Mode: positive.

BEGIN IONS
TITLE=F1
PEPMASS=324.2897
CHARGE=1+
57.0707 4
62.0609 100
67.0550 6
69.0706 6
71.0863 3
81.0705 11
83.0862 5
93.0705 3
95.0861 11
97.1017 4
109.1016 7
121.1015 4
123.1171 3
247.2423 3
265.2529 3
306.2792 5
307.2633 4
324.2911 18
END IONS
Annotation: Lipid NAE 18:2 (C20H37NO2, [M+H]+); chains and positions are not fixed. It comes off at 347 s.
Fragment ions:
- m/z 324.2911 C20H38NO2+ precursor
- m/z 307.2633 C20H35O2+
- m/z 306.2792 C20H36NO+
- m/z 109.1016 C8H13+
- m/z 97.1017 C7H13+
- m/z 95.0861 C7H11+
- m/z 83.0862 C6H11+
- m/z 81.0705 C6H9+
- m/z 69.0706 C5H9+
- m/z 67.0550 C5H7+
- m/z 62.0609 C2H8NO+

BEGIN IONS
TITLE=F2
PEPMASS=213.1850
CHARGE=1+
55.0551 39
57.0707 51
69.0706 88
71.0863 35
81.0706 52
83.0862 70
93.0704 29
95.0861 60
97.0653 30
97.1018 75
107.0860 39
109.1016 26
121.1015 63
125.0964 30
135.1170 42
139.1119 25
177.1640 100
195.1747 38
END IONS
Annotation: The ion is C13H25O2+. It comes off at 348 s.
Fragment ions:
- m/z 195.1747 C13H23O+
- m/z 177.1640 C13H21+
- m/z 139.1119 C9H15O+
- m/z 135.1170 C10H15+
- m/z 125.0964 C8H13O+
- m/z 109.1016 C8H13+
- m/z 107.0860 C8H11+
- m/z 97.1018 C7H13+
- m/z 97.0653 C6H9O+
- m/z 95.0861 C7H11+
- m/z 93.0704 C7H9+
- m/z 83.0862 C6H11+
- m/z 81.0706 C6H9+
- m/z 71.0863 C5H11+
- m/z 69.0706 C5H9+
- m/z 57.0707 C4H9+
- m/z 55.0551 C4H7+
Ranked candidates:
- 4% 13-Hydroxytridecanoic acid, O=C(O)CCCCCCCCCCCCO as [M+H-H2O]+
- 4% delta-Tridecalactone, CCCCCCCCC1CCCC(=O)O1 as [M+H]+
- 3% 8-hydroxytridecanoic acid, CCCCCC(O)CCCCCCC(=O)O as [M+H-H2O]+
- 89% something else

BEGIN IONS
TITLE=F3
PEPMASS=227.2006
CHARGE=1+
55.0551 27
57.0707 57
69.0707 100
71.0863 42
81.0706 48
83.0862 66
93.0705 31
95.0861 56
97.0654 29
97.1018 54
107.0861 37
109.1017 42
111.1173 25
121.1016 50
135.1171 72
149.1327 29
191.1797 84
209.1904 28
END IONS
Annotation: The ion is C14H27O2+. It comes off at 348 s.
Fragment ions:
- m/z 209.1904 C14H25O+
- m/z 191.1797 C14H23+
- m/z 149.1327 C11H17+
- m/z 121.1016 C9H13+
- m/z 111.1173 C8H15+
- m/z 109.1017 C8H13+
- m/z 107.0861 C8H11+
- m/z 97.1018 C7H13+
- m/z 97.0654 C6H9O+
- m/z 95.0861 C7H11+
- m/z 93.0705 C7H9+
- m/z 83.0862 C6H11+
- m/z 81.0706 C6H9+
- m/z 71.0863 C5H11+
- m/z 69.0707 C5H9+
- m/z 57.0707 C4H9+
- m/z 55.0551 C4H7+

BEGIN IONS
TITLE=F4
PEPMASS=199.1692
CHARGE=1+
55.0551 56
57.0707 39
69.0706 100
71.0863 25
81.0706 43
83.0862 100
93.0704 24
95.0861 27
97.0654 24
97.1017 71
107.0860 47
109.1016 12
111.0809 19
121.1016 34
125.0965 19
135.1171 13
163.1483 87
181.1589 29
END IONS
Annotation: The ion is C12H23O2+. It comes off at 348 s.
Fragment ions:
- m/z 181.1589 C12H21O+
- m/z 163.1483 C12H19+
- m/z 135.1171 C10H15+
- m/z 125.0965 C8H13O+
- m/z 121.1016 C9H13+
- m/z 111.0809 C7H11O+
- m/z 109.1016 C8H13+
- m/z 107.0860 C8H11+
- m/z 97.1017 C7H13+
- m/z 97.0654 C6H9O+
- m/z 95.0861 C7H11+
- m/z 93.0704 C7H9+
- m/z 83.0862 C6H11+
- m/z 81.0706 C6H9+
- m/z 71.0863 C5H11+
- m/z 69.0706 C5H9+
- m/z 57.0707 C4H9+
- m/z 55.0551 C4H7+
Ranked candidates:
- 30% 5-Dodecanolide, CCCCCCCC1CCCC(=O)O1 as [M+H]+
- 3% 3-hydroxylauric acid, CCCCCCCCCC(O)CC(=O)O as [M+H-H2O]+
- 67% something else

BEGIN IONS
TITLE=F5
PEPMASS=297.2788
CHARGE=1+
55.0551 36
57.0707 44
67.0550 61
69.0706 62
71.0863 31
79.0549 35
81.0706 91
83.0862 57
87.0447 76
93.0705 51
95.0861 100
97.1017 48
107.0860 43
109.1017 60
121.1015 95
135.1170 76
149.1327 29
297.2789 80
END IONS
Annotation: C19H37O2+; most likely C19H36O2 as [M+H]+. No structure assigned. It comes off at 349 s.
Fragment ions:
- m/z 297.2789 C19H37O2+ precursor
- m/z 149.1327 C11H17+
- m/z 135.1170 C10H15+
- m/z 121.1015 C9H13+
- m/z 109.1017 C8H13+
- m/z 107.0860 C8H11+
- m/z 97.1017 C7H13+
- m/z 95.0861 C7H11+
- m/z 93.0705 C7H9+
- m/z 87.0447 C4H7O2+
- m/z 83.0862 C6H11+
- m/z 81.0706 C6H9+
- m/z 79.0549 C6H7+
- m/z 71.0863 C5H11+
- m/z 69.0706 C5H9+
- m/z 67.0550 C5H7+
- m/z 57.0707 C4H9+
- m/z 55.0551 C4H7+

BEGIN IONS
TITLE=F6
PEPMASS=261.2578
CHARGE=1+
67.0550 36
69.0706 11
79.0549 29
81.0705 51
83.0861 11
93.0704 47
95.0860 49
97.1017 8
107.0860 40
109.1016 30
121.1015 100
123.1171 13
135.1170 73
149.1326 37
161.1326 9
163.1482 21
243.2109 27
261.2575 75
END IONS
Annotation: The ion is C19H33+. It comes off at 349 s.
Fragment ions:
- m/z 261.2575 C19H33+ precursor
- m/z 163.1482 C12H19+
- m/z 161.1326 C12H17+
- m/z 149.1326 C11H17+
- m/z 135.1170 C10H15+
- m/z 123.1171 C9H15+
- m/z 121.1015 C9H13+
- m/z 109.1016 C8H13+
- m/z 107.0860 C8H11+
- m/z 97.1017 C7H13+
- m/z 95.0860 C7H11+
- m/z 93.0704 C7H9+
- m/z 83.0861 C6H11+
- m/z 81.0705 C6H9+
- m/z 79.0549 C6H7+
- m/z 69.0706 C5H9+
- m/z 67.0550 C5H7+

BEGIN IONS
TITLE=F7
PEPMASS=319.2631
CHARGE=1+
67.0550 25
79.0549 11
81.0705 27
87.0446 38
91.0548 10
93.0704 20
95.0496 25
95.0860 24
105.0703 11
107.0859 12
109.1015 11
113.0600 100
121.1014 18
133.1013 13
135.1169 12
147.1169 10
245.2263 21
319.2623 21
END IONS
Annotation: The ion is C21H35O2+. It comes off at 350 s.
Fragment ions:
- m/z 319.2623 C21H35O2+ precursor
- m/z 245.2263 C18H29+
- m/z 147.1169 C11H15+
- m/z 135.1169 C10H15+
- m/z 133.1013 C10H13+
- m/z 121.1014 C9H13+
- m/z 113.0600 C6H9O2+
- m/z 109.1015 C8H13+
- m/z 107.0859 C8H11+
- m/z 105.0703 C8H9+
- m/z 95.0860 C7H11+
- m/z 95.0496 C6H7O+
- m/z 93.0704 C7H9+
- m/z 91.0548 C7H7+
- m/z 87.0446 C4H7O2+
- m/z 81.0705 C6H9+
- m/z 79.0549 C6H7+
- m/z 67.0550 C5H7+

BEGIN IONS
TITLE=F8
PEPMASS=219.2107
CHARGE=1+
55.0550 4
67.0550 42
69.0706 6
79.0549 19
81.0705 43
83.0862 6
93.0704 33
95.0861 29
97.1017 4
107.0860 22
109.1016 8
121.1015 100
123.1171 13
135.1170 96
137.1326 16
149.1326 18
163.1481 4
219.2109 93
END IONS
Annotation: The ion is C16H27+. It comes off at 351 s.
Fragment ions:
- m/z 219.2109 C16H27+ precursor
- m/z 163.1481 C12H19+
- m/z 149.1326 C11H17+
- m/z 137.1326 C10H17+
- m/z 135.1170 C10H15+
- m/z 123.1171 C9H15+
- m/z 121.1015 C9H13+
- m/z 109.1016 C8H13+
- m/z 107.0860 C8H11+
- m/z 95.0861 C7H11+
- m/z 93.0704 C7H9+
- m/z 83.0862 C6H11+
- m/z 81.0705 C6H9+
- m/z 79.0549 C6H7+
- m/z 69.0706 C5H9+
- m/z 67.0550 C5H7+
- m/z 55.0550 C4H7+

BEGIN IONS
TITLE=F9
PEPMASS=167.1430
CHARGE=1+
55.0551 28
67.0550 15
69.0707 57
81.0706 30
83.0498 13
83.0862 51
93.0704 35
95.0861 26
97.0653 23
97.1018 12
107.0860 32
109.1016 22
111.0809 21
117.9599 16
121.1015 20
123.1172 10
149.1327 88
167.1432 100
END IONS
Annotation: The ion is C11H19O+. It comes off at 352 s.
Fragment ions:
- m/z 167.1432 C11H19O+ precursor
- m/z 149.1327 C11H17+
- m/z 123.1172 C9H15+
- m/z 121.1015 C9H13+
- m/z 111.0809 C7H11O+
- m/z 109.1016 C8H13+
- m/z 107.0860 C8H11+
- m/z 97.1018 C7H13+
- m/z 97.0653 C6H9O+
- m/z 95.0861 C7H11+
- m/z 93.0704 C7H9+
- m/z 83.0862 C6H11+
- m/z 83.0498 C5H7O+
- m/z 81.0706 C6H9+
- m/z 69.0707 C5H9+
- m/z 67.0550 C5H7+
- m/z 55.0551 C4H7+

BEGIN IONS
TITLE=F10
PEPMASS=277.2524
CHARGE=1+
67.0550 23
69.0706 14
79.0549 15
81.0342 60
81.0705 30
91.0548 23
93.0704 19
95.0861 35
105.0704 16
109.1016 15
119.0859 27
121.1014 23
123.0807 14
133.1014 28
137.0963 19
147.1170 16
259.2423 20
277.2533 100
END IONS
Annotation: The ion is C19H33O+. It comes off at 352 s.
Fragment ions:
- m/z 277.2533 C19H33O+ precursor
- m/z 259.2423 C19H31+
- m/z 147.1170 C11H15+
- m/z 137.0963 C9H13O+
- m/z 133.1014 C10H13+
- m/z 123.0807 C8H11O+
- m/z 121.1014 C9H13+
- m/z 119.0859 C9H11+
- m/z 109.1016 C8H13+
- m/z 105.0704 C8H9+
- m/z 95.0861 C7H11+
- m/z 93.0704 C7H9+
- m/z 91.0548 C7H7+
- m/z 81.0705 C6H9+
- m/z 81.0342 C5H5O+
- m/z 79.0549 C6H7+
- m/z 69.0706 C5H9+
- m/z 67.0550 C5H7+

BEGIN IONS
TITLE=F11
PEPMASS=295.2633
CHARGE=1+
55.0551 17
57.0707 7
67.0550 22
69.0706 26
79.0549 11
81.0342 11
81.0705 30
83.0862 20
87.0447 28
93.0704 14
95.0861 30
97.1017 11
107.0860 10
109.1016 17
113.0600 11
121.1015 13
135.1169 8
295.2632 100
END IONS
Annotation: The ion is C19H35O2+. It comes off at 354 s.
Fragment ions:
- m/z 295.2632 C19H35O2+ precursor
- m/z 135.1169 C10H15+
- m/z 121.1015 C9H13+
- m/z 113.0600 C6H9O2+
- m/z 109.1016 C8H13+
- m/z 107.0860 C8H11+
- m/z 97.1017 C7H13+
- m/z 95.0861 C7H11+
- m/z 93.0704 C7H9+
- m/z 87.0447 C4H7O2+
- m/z 83.0862 C6H11+
- m/z 81.0705 C6H9+
- m/z 81.0342 C5H5O+
- m/z 79.0549 C6H7+
- m/z 69.0706 C5H9+
- m/z 67.0550 C5H7+
- m/z 57.0707 C4H9+
- m/z 55.0551 C4H7+

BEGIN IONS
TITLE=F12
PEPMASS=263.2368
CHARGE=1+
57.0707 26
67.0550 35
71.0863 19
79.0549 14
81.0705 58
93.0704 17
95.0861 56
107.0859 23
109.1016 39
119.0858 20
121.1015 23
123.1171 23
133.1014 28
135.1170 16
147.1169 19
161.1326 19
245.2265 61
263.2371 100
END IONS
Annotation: The ion is C18H31O+. Class: Fatty Acyls. It comes off at 355 s.
Fragment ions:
- m/z 263.2371 C18H31O+ precursor
- m/z 245.2265 C18H29+
- m/z 161.1326 C12H17+
- m/z 147.1169 C11H15+
- m/z 135.1170 C10H15+
- m/z 133.1014 C10H13+
- m/z 123.1171 C9H15+
- m/z 121.1015 C9H13+
- m/z 119.0858 C9H11+
- m/z 109.1016 C8H13+
- m/z 107.0859 C8H11+
- m/z 95.0861 C7H11+
- m/z 93.0704 C7H9+
- m/z 81.0705 C6H9+
- m/z 79.0549 C6H7+
- m/z 71.0863 C5H11+
- m/z 67.0550 C5H7+
- m/z 57.0707 C4H9+

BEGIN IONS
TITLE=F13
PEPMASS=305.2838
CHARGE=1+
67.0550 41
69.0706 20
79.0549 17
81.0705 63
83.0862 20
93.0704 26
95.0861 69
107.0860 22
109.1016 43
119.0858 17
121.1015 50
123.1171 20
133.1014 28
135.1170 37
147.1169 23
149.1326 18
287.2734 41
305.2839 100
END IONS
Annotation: The ion is C21H37O+. It comes off at 356 s.
Fragment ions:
- m/z 305.2839 C21H37O+ precursor
- m/z 287.2734 C21H35+
- m/z 149.1326 C11H17+
- m/z 147.1169 C11H15+
- m/z 135.1170 C10H15+
- m/z 133.1014 C10H13+
- m/z 123.1171 C9H15+
- m/z 121.1015 C9H13+
- m/z 119.0858 C9H11+
- m/z 109.1016 C8H13+
- m/z 107.0860 C8H11+
- m/z 95.0861 C7H11+
- m/z 93.0704 C7H9+
- m/z 83.0862 C6H11+
- m/z 81.0705 C6H9+
- m/z 79.0549 C6H7+
- m/z 69.0706 C5H9+
- m/z 67.0550 C5H7+

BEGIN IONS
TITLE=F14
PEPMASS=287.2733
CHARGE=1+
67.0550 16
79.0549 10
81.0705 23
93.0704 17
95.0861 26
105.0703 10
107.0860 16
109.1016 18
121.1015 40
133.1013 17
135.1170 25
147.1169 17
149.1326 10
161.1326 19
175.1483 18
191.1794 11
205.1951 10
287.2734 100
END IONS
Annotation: The ion is C21H35+. It comes off at 356 s.
Fragment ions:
- m/z 287.2734 C21H35+ precursor
- m/z 205.1951 C15H25+
- m/z 191.1794 C14H23+
- m/z 175.1483 C13H19+
- m/z 161.1326 C12H17+
- m/z 149.1326 C11H17+
- m/z 147.1169 C11H15+
- m/z 135.1170 C10H15+
- m/z 133.1013 C10H13+
- m/z 121.1015 C9H13+
- m/z 109.1016 C8H13+
- m/z 107.0860 C8H11+
- m/z 105.0703 C8H9+
- m/z 95.0861 C7H11+
- m/z 93.0704 C7H9+
- m/z 81.0705 C6H9+
- m/z 79.0549 C6H7+
- m/z 67.0550 C5H7+

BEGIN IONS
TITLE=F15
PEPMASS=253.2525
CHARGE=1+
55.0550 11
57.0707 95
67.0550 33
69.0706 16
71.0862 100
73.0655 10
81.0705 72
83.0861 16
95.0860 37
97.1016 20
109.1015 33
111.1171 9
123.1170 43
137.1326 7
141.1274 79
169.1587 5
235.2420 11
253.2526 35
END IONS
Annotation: The ion is C17H33O+. Class: Fatty Acyls. It comes off at 356 s.
Fragment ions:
- m/z 253.2526 C17H33O+ precursor
- m/z 235.2420 C17H31+
- m/z 169.1587 C11H21O+
- m/z 141.1274 C9H17O+
- m/z 137.1326 C10H17+
- m/z 123.1170 C9H15+
- m/z 111.1171 C8H15+
- m/z 109.1015 C8H13+
- m/z 97.1016 C7H13+
- m/z 95.0860 C7H11+
- m/z 83.0861 C6H11+
- m/z 81.0705 C6H9+
- m/z 73.0655 C4H9O+
- m/z 71.0862 C5H11+
- m/z 69.0706 C5H9+
- m/z 67.0550 C5H7+
- m/z 57.0707 C4H9+
- m/z 55.0550 C4H7+

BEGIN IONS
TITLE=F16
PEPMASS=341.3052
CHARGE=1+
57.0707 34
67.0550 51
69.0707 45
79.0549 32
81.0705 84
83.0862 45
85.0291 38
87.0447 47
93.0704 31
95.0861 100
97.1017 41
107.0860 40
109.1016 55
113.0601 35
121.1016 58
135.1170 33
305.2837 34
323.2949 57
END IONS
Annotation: Level 3: related to FA 22:1, with +O -CH2 (+1.9793 Da). Ion C21H41O3+, neutral C21H40O3. The link is tentative. It comes off at 357 s.
Fragment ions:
- m/z 323.2949 C21H39O2+
- m/z 305.2837 C21H37O+
- m/z 135.1170 C10H15+
- m/z 121.1016 C9H13+
- m/z 113.0601 C6H9O2+
- m/z 109.1016 C8H13+
- m/z 107.0860 C8H11+
- m/z 97.1017 C7H13+
- m/z 95.0861 C7H11+
- m/z 93.0704 C7H9+
- m/z 87.0447 C4H7O2+
- m/z 85.0291 C4H5O2+
- m/z 83.0862 C6H11+
- m/z 81.0705 C6H9+
- m/z 79.0549 C6H7+
- m/z 69.0707 C5H9+
- m/z 67.0550 C5H7+
- m/z 57.0707 C4H9+

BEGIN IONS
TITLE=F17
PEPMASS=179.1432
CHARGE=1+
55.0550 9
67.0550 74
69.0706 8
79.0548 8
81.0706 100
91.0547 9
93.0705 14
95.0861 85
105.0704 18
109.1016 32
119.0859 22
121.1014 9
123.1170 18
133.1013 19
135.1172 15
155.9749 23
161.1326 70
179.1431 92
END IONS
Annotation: The ion is C12H19O+. It comes off at 358 s.
Fragment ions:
- m/z 179.1431 C12H19O+ precursor
- m/z 161.1326 C12H17+
- m/z 135.1172 C10H15+
- m/z 133.1013 C10H13+
- m/z 123.1170 C9H15+
- m/z 121.1014 C9H13+
- m/z 119.0859 C9H11+
- m/z 109.1016 C8H13+
- m/z 105.0704 C8H9+
- m/z 95.0861 C7H11+
- m/z 93.0705 C7H9+
- m/z 91.0547 C7H7+
- m/z 81.0706 C6H9+
- m/z 79.0548 C6H7+
- m/z 69.0706 C5H9+
- m/z 67.0550 C5H7+
- m/z 55.0550 C4H7+

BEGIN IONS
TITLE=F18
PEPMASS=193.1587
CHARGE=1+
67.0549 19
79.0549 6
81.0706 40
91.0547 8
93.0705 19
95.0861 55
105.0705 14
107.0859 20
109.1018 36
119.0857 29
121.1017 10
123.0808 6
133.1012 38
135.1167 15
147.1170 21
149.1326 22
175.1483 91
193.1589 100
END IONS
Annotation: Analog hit: 12-Hydroxy lauric acid | O=C(O)CCCCCCCCCCCO | [M+H-2H2O]+ | delta +12.0000 | +C. That gives C13H21O+. It comes off at 359 s.
Fragment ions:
- m/z 193.1589 C13H21O+ precursor
- m/z 175.1483 C13H19+
- m/z 149.1326 C11H17+
- m/z 147.1170 C11H15+
- m/z 135.1167 C10H15+
- m/z 133.1012 C10H13+
- m/z 123.0808 C8H11O+
- m/z 121.1017 C9H13+
- m/z 119.0857 C9H11+
- m/z 109.1018 C8H13+
- m/z 107.0859 C8H11+
- m/z 105.0705 C8H9+
- m/z 95.0861 C7H11+
- m/z 93.0705 C7H9+
- m/z 91.0547 C7H7+
- m/z 81.0706 C6H9+
- m/z 79.0549 C6H7+
- m/z 67.0549 C5H7+

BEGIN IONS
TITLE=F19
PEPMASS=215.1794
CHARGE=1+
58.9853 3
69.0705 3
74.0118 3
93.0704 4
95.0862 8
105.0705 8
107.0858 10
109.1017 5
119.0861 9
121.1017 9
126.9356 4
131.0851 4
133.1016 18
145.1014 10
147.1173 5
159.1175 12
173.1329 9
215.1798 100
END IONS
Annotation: The ion is C16H23+. It comes off at 360 s.
Fragment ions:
- m/z 215.1798 C16H23+ precursor
- m/z 173.1329 C13H17+
- m/z 159.1175 C12H15+
- m/z 147.1173 C11H15+
- m/z 145.1014 C11H13+
- m/z 133.1016 C10H13+
- m/z 131.0851 C10H11+
- m/z 121.1017 C9H13+
- m/z 119.0861 C9H11+
- m/z 109.1017 C8H13+
- m/z 107.0858 C8H11+
- m/z 105.0705 C8H9+
- m/z 95.0862 C7H11+
- m/z 93.0704 C7H9+
- m/z 69.0705 C5H9+

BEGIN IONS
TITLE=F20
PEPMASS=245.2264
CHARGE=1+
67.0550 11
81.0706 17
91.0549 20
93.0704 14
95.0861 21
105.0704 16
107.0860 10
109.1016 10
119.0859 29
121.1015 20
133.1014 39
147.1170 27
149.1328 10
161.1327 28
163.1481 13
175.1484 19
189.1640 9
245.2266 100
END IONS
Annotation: The ion is C18H29+. It comes off at 361 s.
Fragment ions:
- m/z 245.2266 C18H29+ precursor
- m/z 189.1640 C14H21+
- m/z 175.1484 C13H19+
- m/z 163.1481 C12H19+
- m/z 161.1327 C12H17+
- m/z 149.1328 C11H17+
- m/z 147.1170 C11H15+
- m/z 133.1014 C10H13+
- m/z 121.1015 C9H13+
- m/z 119.0859 C9H11+
- m/z 109.1016 C8H13+
- m/z 107.0860 C8H11+
- m/z 105.0704 C8H9+
- m/z 95.0861 C7H11+
- m/z 93.0704 C7H9+
- m/z 91.0549 C7H7+
- m/z 81.0706 C6H9+
- m/z 67.0550 C5H7+

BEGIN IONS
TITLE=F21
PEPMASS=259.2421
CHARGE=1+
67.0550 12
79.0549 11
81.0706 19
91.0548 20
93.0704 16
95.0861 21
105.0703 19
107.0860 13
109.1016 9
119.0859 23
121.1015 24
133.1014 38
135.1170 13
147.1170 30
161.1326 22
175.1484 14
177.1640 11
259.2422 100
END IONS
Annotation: The ion is C19H31+. It comes off at 362 s.
Fragment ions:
- m/z 259.2422 C19H31+ precursor
- m/z 177.1640 C13H21+
- m/z 175.1484 C13H19+
- m/z 161.1326 C12H17+
- m/z 147.1170 C11H15+
- m/z 135.1170 C10H15+
- m/z 133.1014 C10H13+
- m/z 121.1015 C9H13+
- m/z 119.0859 C9H11+
- m/z 109.1016 C8H13+
- m/z 107.0860 C8H11+
- m/z 105.0703 C8H9+
- m/z 95.0861 C7H11+
- m/z 93.0704 C7H9+
- m/z 91.0548 C7H7+
- m/z 81.0706 C6H9+
- m/z 79.0549 C6H7+
- m/z 67.0550 C5H7+

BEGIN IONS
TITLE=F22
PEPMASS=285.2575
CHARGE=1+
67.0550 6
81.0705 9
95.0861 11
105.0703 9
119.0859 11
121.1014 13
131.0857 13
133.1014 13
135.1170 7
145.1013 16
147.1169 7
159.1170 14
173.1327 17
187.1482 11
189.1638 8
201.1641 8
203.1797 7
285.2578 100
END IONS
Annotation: The ion is C21H33+. It comes off at 363 s.
Fragment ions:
- m/z 285.2578 C21H33+ precursor
- m/z 203.1797 C15H23+
- m/z 201.1641 C15H21+
- m/z 189.1638 C14H21+
- m/z 187.1482 C14H19+
- m/z 173.1327 C13H17+
- m/z 159.1170 C12H15+
- m/z 147.1169 C11H15+
- m/z 145.1013 C11H13+
- m/z 135.1170 C10H15+
- m/z 133.1014 C10H13+
- m/z 131.0857 C10H11+
- m/z 121.1014 C9H13+
- m/z 119.0859 C9H11+
- m/z 105.0703 C8H9+
- m/z 95.0861 C7H11+
- m/z 81.0705 C6H9+
- m/z 67.0550 C5H7+

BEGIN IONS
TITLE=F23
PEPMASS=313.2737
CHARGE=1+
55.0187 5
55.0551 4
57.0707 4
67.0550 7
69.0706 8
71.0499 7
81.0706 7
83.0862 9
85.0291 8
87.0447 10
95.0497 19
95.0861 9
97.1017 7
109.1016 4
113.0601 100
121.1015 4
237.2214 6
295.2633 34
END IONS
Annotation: The ion is C19H37O3+. It comes off at 364 s.
Fragment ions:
- m/z 295.2633 C19H35O2+
- m/z 237.2214 C16H29O+
- m/z 121.1015 C9H13+
- m/z 113.0601 C6H9O2+
- m/z 97.1017 C7H13+
- m/z 95.0861 C7H11+
- m/z 95.0497 C6H7O+
- m/z 87.0447 C4H7O2+
- m/z 85.0291 C4H5O2+
- m/z 83.0862 C6H11+
- m/z 81.0706 C6H9+
- m/z 71.0499 C4H7O+
- m/z 69.0706 C5H9+
- m/z 67.0550 C5H7+
- m/z 55.0187 C3H3O+

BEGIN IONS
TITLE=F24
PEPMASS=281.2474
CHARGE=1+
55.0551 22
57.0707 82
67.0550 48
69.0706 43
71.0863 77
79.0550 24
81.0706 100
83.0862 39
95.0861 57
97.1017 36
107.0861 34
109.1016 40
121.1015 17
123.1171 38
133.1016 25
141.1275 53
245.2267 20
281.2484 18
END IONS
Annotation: The ion is C18H33O2+. Class: Fatty Acyls. It comes off at 365 s.
Fragment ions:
- m/z 281.2484 C18H33O2+ precursor
- m/z 245.2267 C18H29+
- m/z 141.1275 C9H17O+
- m/z 133.1016 C10H13+
- m/z 123.1171 C9H15+
- m/z 121.1015 C9H13+
- m/z 109.1016 C8H13+
- m/z 107.0861 C8H11+
- m/z 97.1017 C7H13+
- m/z 95.0861 C7H11+
- m/z 83.0862 C6H11+
- m/z 81.0706 C6H9+
- m/z 79.0550 C6H7+
- m/z 71.0863 C5H11+
- m/z 69.0706 C5H9+
- m/z 67.0550 C5H7+
- m/z 57.0707 C4H9+
- m/z 55.0551 C4H7+

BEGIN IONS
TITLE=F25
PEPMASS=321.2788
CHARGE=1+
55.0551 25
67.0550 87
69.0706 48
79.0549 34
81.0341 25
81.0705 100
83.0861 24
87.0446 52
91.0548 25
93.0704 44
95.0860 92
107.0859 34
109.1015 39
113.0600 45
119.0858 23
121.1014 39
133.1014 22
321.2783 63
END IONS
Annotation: The ion is C21H37O2+. It comes off at 366 s.
Fragment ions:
- m/z 321.2783 C21H37O2+ precursor
- m/z 133.1014 C10H13+
- m/z 121.1014 C9H13+
- m/z 119.0858 C9H11+
- m/z 113.0600 C6H9O2+
- m/z 109.1015 C8H13+
- m/z 107.0859 C8H11+
- m/z 95.0860 C7H11+
- m/z 93.0704 C7H9+
- m/z 91.0548 C7H7+
- m/z 87.0446 C4H7O2+
- m/z 83.0861 C6H11+
- m/z 81.0705 C6H9+
- m/z 81.0341 C5H5O+
- m/z 79.0549 C6H7+
- m/z 69.0706 C5H9+
- m/z 67.0550 C5H7+
- m/z 55.0551 C4H7+

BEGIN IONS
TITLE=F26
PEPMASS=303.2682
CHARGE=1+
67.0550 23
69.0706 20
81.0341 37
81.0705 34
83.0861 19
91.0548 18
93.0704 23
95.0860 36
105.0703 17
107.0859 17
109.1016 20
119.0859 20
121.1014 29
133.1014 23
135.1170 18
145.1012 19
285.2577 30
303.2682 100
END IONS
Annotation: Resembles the [M+H-H2O]+ spectrum of FA 20:3 (m/z 289.2526); the precursor differs by +CH2. That gives C21H35O+. Reads as one more CH2 (methylated form or homolog). The scaffold is a hypothesis. It comes off at 366 s.
Fragment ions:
- m/z 303.2682 C21H35O+ precursor
- m/z 285.2577 C21H33+
- m/z 145.1012 C11H13+
- m/z 135.1170 C10H15+
- m/z 133.1014 C10H13+
- m/z 121.1014 C9H13+
- m/z 119.0859 C9H11+
- m/z 109.1016 C8H13+
- m/z 107.0859 C8H11+
- m/z 105.0703 C8H9+
- m/z 95.0860 C7H11+
- m/z 93.0704 C7H9+
- m/z 91.0548 C7H7+
- m/z 83.0861 C6H11+
- m/z 81.0705 C6H9+
- m/z 69.0706 C5H9+
- m/z 67.0550 C5H7+

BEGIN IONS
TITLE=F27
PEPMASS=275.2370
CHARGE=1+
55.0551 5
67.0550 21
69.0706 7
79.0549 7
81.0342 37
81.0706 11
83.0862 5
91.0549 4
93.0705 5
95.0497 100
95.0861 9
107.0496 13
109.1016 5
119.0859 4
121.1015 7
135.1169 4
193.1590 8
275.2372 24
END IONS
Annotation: The ion is C19H31O+. It comes off at 371 s.
Fragment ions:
- m/z 275.2372 C19H31O+ precursor
- m/z 193.1590 C13H21O+
- m/z 121.1015 C9H13+
- m/z 119.0859 C9H11+
- m/z 109.1016 C8H13+
- m/z 107.0496 C7H7O+
- m/z 95.0861 C7H11+
- m/z 95.0497 C6H7O+
- m/z 93.0705 C7H9+
- m/z 91.0549 C7H7+
- m/z 83.0862 C6H11+
- m/z 81.0706 C6H9+
- m/z 81.0342 C5H5O+
- m/z 79.0549 C6H7+
- m/z 69.0706 C5H9+
- m/z 67.0550 C5H7+
- m/z 55.0551 C4H7+

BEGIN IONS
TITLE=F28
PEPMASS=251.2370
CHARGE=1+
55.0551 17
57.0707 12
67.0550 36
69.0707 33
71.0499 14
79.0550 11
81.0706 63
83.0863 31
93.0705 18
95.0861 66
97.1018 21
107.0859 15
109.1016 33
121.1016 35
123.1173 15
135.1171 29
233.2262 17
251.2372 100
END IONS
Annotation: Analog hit: FA 18:1 | [M+H-H2O]+ | delta -14.0157 | -CH2. That gives C17H31O+. It comes off at 374 s.
Fragment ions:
- m/z 251.2372 C17H31O+ precursor
- m/z 233.2262 C17H29+
- m/z 135.1171 C10H15+
- m/z 123.1173 C9H15+
- m/z 121.1016 C9H13+
- m/z 109.1016 C8H13+
- m/z 107.0859 C8H11+
- m/z 97.1018 C7H13+
- m/z 95.0861 C7H11+
- m/z 93.0705 C7H9+
- m/z 83.0863 C6H11+
- m/z 81.0706 C6H9+
- m/z 79.0550 C6H7+
- m/z 71.0499 C4H7O+
- m/z 69.0707 C5H9+
- m/z 67.0550 C5H7+
- m/z 57.0707 C4H9+
- m/z 55.0551 C4H7+

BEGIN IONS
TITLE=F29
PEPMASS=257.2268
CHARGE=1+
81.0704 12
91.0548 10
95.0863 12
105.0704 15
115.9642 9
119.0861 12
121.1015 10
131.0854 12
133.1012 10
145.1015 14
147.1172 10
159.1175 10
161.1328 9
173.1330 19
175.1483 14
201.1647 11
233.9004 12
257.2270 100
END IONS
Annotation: The ion is C19H29+. It comes off at 376 s.
Fragment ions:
- m/z 257.2270 C19H29+ precursor
- m/z 201.1647 C15H21+
- m/z 175.1483 C13H19+
- m/z 173.1330 C13H17+
- m/z 161.1328 C12H17+
- m/z 159.1175 C12H15+
- m/z 147.1172 C11H15+
- m/z 145.1015 C11H13+
- m/z 133.1012 C10H13+
- m/z 131.0854 C10H11+
- m/z 121.1015 C9H13+
- m/z 119.0861 C9H11+
- m/z 105.0704 C8H9+
- m/z 95.0863 C7H11+
- m/z 91.0548 C7H7+
- m/z 81.0704 C6H9+
Ranked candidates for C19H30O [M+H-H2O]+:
- 18% nonadeca-4,8,10,13,16-pentaen-7-ol, CCC=CCC=CCC=CC=CC(O)CC=CCCC
- 6% CCC=CCC(O)C=CC=CCC=CCC=CCCC (in silico)
- 4% nonadeca-7,10,13,16-tetraen-2-one, CCC=CCC=CCC=CCC=CCCCCC(C)=O
- 72% something else

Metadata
Organism: Homo sapiens
MS platform: Q Exactive
Study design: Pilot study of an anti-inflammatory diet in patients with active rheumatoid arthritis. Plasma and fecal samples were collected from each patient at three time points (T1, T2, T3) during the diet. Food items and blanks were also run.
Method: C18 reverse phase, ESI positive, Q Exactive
Clinical group: rheumatoid arthritis
Material: feces
Extract: methanol-water (1:1)
Treatment: anti-inflammatory diet
Time: visit T3
Dataset: Pilot Anti-inflammatory Diet in Rheumatoid Arthritis Patients with Active Disease
Repository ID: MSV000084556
